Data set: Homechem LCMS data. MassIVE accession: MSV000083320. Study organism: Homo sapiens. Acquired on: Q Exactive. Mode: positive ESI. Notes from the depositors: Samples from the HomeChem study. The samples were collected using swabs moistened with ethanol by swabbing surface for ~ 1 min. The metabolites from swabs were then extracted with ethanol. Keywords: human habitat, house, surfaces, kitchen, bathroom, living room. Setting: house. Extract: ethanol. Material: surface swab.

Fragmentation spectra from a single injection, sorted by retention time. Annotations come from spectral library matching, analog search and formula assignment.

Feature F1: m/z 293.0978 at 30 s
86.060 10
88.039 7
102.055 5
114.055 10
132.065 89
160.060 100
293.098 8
Neutral formula C10H16N2O8 ([M+H]+); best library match EDTA, SMILES O=C(O)CN(CCN(CC(=O)O)CC(=O)O)CC(=O)O. (Organic acids and derivatives > Carboxylic acids and derivatives).
Assigned peaks: m/z 86.060 C4H8NO+ | m/z 88.039 C3H6NO2+ | m/z 102.055 C4H8NO2+ | m/z 114.055 C5H8NO2+ | m/z 132.065 C5H10NO3+ | m/z 160.060 C6H10NO4+ (*CCN(CC(=O)O)CC(=O)O) | m/z 293.098 C10H17N2O8+ precursor

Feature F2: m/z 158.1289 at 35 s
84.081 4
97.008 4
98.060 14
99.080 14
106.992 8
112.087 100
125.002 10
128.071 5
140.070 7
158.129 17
The ion is C7H16N3O+.
Assigned peaks: m/z 84.081 C5H10N+ | m/z 98.060 C5H8NO+ | m/z 99.080 C6H11O+ | m/z 112.087 C5H10N3+ | m/z 158.129 C7H16N3O+ precursor

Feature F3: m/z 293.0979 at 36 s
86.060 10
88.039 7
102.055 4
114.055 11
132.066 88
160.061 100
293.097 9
EDTA, C10H16N2O8, [M+H]+, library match (level 2). SMILES N(CCN(CC(=O)O)CC(=O)O)(CC(=O)O)CC(=O)O. Compound class: Carboxylic acids and derivatives.
Assigned peaks: m/z 86.060 C4H8NO+ | m/z 88.039 C3H6NO2+ | m/z 102.055 C4H8NO2+ | m/z 114.055 C5H8NO2+ | m/z 132.066 C5H10NO3+ | m/z 160.061 C6H10NO4+ (*CCN(CC(=O)O)CC(=O)O) | m/z 293.097 C10H17N2O8+ precursor

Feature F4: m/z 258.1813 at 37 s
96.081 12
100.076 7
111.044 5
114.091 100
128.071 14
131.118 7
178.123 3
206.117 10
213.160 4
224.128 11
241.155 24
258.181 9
C12H24N3O3+; most likely C12H23N3O3 as [M+H]+. No structure assigned. Likely class: Fatty Acyls.
Assigned peaks: m/z 96.081 C6H10N+ | m/z 100.076 C5H10NO+ | m/z 111.044 C6H7O2+ | m/z 114.091 C6H12NO+ | m/z 128.071 C6H10NO2+ | m/z 131.118 C6H15N2O+ | m/z 241.155 C12H21N2O3+ | m/z 258.181 C12H24N3O3+ precursor
Ranked candidates for C12H23N3O3 [M+H]+: 0.18 NC(=O)CCCCCNC(=O)CCCCC(N)=O (in silico) | 0.82 other

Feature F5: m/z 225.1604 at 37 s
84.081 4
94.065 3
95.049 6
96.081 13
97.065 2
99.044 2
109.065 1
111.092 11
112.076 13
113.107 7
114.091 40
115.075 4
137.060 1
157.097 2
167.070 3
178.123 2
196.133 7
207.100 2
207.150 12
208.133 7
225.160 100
The ion is C12H21N2O2+.
Assigned peaks: m/z 84.081 C5H10N+ | m/z 94.065 C6H8N+ | m/z 95.049 C6H7O+ | m/z 96.081 C6H10N+ | m/z 97.065 C6H9O+ | m/z 99.044 C5H7O2+ | m/z 111.092 C6H11N2+ | m/z 112.076 C6H10NO+ | m/z 113.107 C6H13N2+ | m/z 114.091 C6H12NO+ | m/z 115.075 C6H11O2+ | m/z 157.097 C7H13N2O2+ | m/z 178.123 C11H16NO+ | m/z 196.133 C11H18NO2+ | m/z 207.150 C12H19N2O+ | m/z 208.133 C12H18NO2+ | m/z 225.160 C12H21N2O2+ precursor

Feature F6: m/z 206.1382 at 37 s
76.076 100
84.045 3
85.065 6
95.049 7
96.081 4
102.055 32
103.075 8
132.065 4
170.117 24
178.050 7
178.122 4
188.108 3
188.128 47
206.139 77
Neutral formula C9H19NO4 ([M+H]+); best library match Dexpanthenol, SMILES CC(C)(CO)C(O)C(=O)NCCCO. Class: Fatty Acyls.
Assigned peaks: m/z 76.076 C3H10NO+ | m/z 84.045 C4H6NO+ | m/z 85.065 C5H9O+ | m/z 95.049 C6H7O+ | m/z 102.055 C4H8NO2+ (*C(=O)NCCCO) | m/z 103.075 C5H11O2+ (*C(O)C(C)(C)CO) | m/z 170.117 C9H16NO2+ | m/z 188.128 C9H18NO3+ | m/z 206.139 C9H20NO4+ precursor

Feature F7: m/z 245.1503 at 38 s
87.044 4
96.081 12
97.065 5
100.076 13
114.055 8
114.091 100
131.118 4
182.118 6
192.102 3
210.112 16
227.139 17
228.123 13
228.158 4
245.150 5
C11H21N2O4+; most likely C11H20N2O4 as [M+H]+. No structure assigned.
Assigned peaks: m/z 96.081 C6H10N+ | m/z 97.065 C6H9O+ | m/z 100.076 C5H10NO+ | m/z 114.055 C5H8NO2+ | m/z 114.091 C6H12NO+ | m/z 131.118 C6H15N2O+ | m/z 182.118 C10H16NO2+ | m/z 210.112 C11H16NO3+ | m/z 227.139 C11H19N2O3+ | m/z 228.123 C11H18NO4+ | m/z 245.150 C11H21N2O4+ precursor

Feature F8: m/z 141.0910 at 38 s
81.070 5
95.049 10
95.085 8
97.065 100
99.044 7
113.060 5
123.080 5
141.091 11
The ion is C8H13O2+.
Assigned peaks: m/z 81.070 C6H9+ | m/z 95.049 C6H7O+ | m/z 95.085 C7H11+ | m/z 97.065 C6H9O+ | m/z 99.044 C5H7O2+ | m/z 113.060 C6H9O2+ | m/z 123.080 C8H11O+ | m/z 141.091 C8H13O2+ precursor

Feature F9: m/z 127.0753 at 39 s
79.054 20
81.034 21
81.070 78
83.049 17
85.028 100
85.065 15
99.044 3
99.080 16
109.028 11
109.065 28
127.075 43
The ion is C7H11O2+.
Assigned peaks: m/z 79.054 C6H7+ | m/z 81.034 C5H5O+ | m/z 81.070 C6H9+ | m/z 83.049 C5H7O+ | m/z 85.028 C4H5O2+ | m/z 85.065 C5H9O+ | m/z 99.080 C6H11O+ | m/z 109.065 C7H9O+ | m/z 127.075 C7H11O2+ precursor

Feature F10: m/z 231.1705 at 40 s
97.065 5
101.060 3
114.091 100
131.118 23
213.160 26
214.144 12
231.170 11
The ion is C11H23N2O3+.
Assigned peaks: m/z 97.065 C6H9O+ | m/z 114.091 C6H12NO+ | m/z 131.118 C6H15N2O+ | m/z 213.160 C11H21N2O2+ | m/z 214.144 C11H20NO3+ | m/z 231.170 C11H23N2O3+ precursor
Ranked candidates for C11H22N2O3 [M+H]+: 0.25 6-(5-hydroxypentanoylamino)hexanamide, NC(=O)CCCCCNC(=O)CCCCO | 0.75 other

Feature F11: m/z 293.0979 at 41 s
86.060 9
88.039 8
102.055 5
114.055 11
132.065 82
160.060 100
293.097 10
Level 2: EDTA | C10H16N2O8 | [M+H]+ | O=C(O)CN(CCN(CC(=O)O)CC(=O)O)CC(=O)O. (Organic acids and derivatives / Carboxylic acids and derivatives).
Assigned peaks: m/z 86.060 C4H8NO+ | m/z 88.039 C3H6NO2+ | m/z 102.055 C4H8NO2+ | m/z 114.055 C5H8NO2+ | m/z 132.065 C5H10NO3+ | m/z 160.060 C6H10NO4+ (*CCN(CC(=O)O)CC(=O)O) | m/z 293.097 C10H17N2O8+ precursor

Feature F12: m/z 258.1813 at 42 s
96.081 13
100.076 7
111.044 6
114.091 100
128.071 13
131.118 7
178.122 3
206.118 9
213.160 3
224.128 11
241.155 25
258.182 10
C12H24N3O3+; most likely C12H23N3O3 as [M+H]+. No structure assigned. Likely class: Fatty Acyls.
Assigned peaks: m/z 96.081 C6H10N+ | m/z 100.076 C5H10NO+ | m/z 111.044 C6H7O2+ | m/z 114.091 C6H12NO+ | m/z 128.071 C6H10NO2+ | m/z 131.118 C6H15N2O+ | m/z 241.155 C12H21N2O3+ | m/z 258.182 C12H24N3O3+ precursor
Ranked candidates for C12H23N3O3 [M+H]+: 0.18 NC(=O)CCCCCNC(=O)CCCCC(N)=O (in silico) | 0.82 other

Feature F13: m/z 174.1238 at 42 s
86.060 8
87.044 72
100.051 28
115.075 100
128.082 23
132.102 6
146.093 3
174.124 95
C7H16N3O2+; most likely C7H15N3O2 as [M+H]+. No structure assigned. Likely class: Carboxylic acids and derivatives.
Assigned peaks: m/z 86.060 C4H8NO+ | m/z 87.044 C4H7O2+ | m/z 100.051 C3H6N3O+ | m/z 115.075 C6H11O2+ | m/z 128.082 C5H10N3O+ | m/z 132.102 C6H14NO2+ | m/z 174.124 C7H16N3O2+ precursor
Ranked candidates for C7H15N3O2 [M+H]+: 0.17 ethyl 4-(diaminomethylideneamino)butanoate, CCOC(=O)CCCNC(=N)N (in silico) | 0.83 other

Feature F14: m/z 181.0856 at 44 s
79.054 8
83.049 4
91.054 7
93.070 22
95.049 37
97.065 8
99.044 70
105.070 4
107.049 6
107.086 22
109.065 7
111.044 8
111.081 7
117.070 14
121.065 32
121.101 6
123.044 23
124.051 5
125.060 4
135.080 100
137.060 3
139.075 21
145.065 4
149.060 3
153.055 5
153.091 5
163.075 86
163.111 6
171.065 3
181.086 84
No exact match. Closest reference: 3,4-dihydroxyphenylglycol, OCC(O)c1ccc(O)c(O)c1 ([M+H-H2O]+ 153.0546), shifted by +28.0313 (+C2H4). Ion formula C10H13O3+. The scaffold is a hypothesis.
Assigned peaks: m/z 79.054 C6H7+ | m/z 83.049 C5H7O+ | m/z 93.070 C7H9+ | m/z 95.049 C6H7O+ | m/z 97.065 C6H9O+ | m/z 107.049 C7H7O+ | m/z 107.086 C8H11+ | m/z 111.044 C6H7O2+ | m/z 111.081 C7H11O+ | m/z 121.065 C8H9O+ | m/z 123.044 C7H7O2+ | m/z 125.060 C7H9O2+ | m/z 135.080 C9H11O+ | m/z 137.060 C8H9O2+ | m/z 139.075 C8H11O2+ | m/z 153.055 C8H9O3+ | m/z 153.091 C9H13O2+ | m/z 163.075 C10H11O2+ | m/z 181.086 C10H13O3+ precursor

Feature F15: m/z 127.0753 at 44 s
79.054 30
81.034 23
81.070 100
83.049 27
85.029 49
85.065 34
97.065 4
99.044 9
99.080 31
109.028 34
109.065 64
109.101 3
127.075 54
The ion is C7H11O2+.
Assigned peaks: m/z 79.054 C6H7+ | m/z 81.034 C5H5O+ | m/z 81.070 C6H9+ | m/z 83.049 C5H7O+ | m/z 85.029 C4H5O2+ | m/z 85.065 C5H9O+ | m/z 99.044 C5H7O2+ | m/z 99.080 C6H11O+ | m/z 109.065 C7H9O+ | m/z 127.075 C7H11O2+ precursor

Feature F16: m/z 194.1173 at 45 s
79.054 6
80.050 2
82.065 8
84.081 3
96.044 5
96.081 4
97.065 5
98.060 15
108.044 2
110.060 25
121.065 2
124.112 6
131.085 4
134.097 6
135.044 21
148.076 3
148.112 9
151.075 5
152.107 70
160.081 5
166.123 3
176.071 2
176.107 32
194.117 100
The ion is C11H16NO2+.
Assigned peaks: m/z 79.054 C6H7+ | m/z 82.065 C5H8N+ | m/z 96.044 C5H6NO+ | m/z 96.081 C6H10N+ | m/z 97.065 C6H9O+ | m/z 98.060 C5H8NO+ | m/z 110.060 C6H8NO+ | m/z 124.112 C8H14N+ | m/z 131.085 C10H11+ | m/z 134.097 C9H12N+ | m/z 135.044 C8H7O2+ | m/z 148.112 C10H14N+ | m/z 151.075 C9H11O2+ | m/z 152.107 C9H14NO+ | m/z 176.107 C11H14NO+ | m/z 194.117 C11H16NO2+ precursor

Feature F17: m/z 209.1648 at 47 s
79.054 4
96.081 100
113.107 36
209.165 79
The ion is C12H21N2O+.
Assigned peaks: m/z 79.054 C6H7+ | m/z 96.081 C6H10N+ | m/z 113.107 C6H13N2+ | m/z 209.165 C12H21N2O+ precursor
Ranked candidates for C12H20N2O [M+H]+: 0.12 1-(3,4,5,6-tetrahydro-2H-azepin-7-yl)azepan-2-one, O=C1CCCCCN1C1=NCCCCC1 | 0.88 other

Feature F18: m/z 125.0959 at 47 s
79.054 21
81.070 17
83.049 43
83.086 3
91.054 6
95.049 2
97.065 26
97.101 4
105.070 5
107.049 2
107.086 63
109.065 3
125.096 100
The ion is C8H13O+. Likely class: Organooxygen compounds.
Assigned peaks: m/z 79.054 C6H7+ | m/z 81.070 C6H9+ | m/z 83.049 C5H7O+ | m/z 83.086 C6H11+ | m/z 91.054 C7H7+ | m/z 97.065 C6H9O+ | m/z 97.101 C7H13+ | m/z 107.086 C8H11+ | m/z 109.065 C7H9O+
